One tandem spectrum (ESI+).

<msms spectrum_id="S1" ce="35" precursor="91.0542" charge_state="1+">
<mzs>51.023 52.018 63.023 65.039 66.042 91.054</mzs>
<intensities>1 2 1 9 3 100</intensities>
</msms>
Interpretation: Composition C7H7+; not identified further. (p = 0.98). RT = 0.0 min.
Fragment ions: 91.054 C7H7+ precursor; 65.039 C5H5+ (loss of C2H2); 63.023 C5H3+ (loss of C2H4); 51.023 C4H3+ (loss of C3H4)

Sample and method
Organism: Homo sapiens
MS platform: Thermo Orbitrap Fusion Lumos Tribrid
Method: HILIC positive mode
Material: pre-infusion CD19 CAR-T cells
Clinical group: leukemia
This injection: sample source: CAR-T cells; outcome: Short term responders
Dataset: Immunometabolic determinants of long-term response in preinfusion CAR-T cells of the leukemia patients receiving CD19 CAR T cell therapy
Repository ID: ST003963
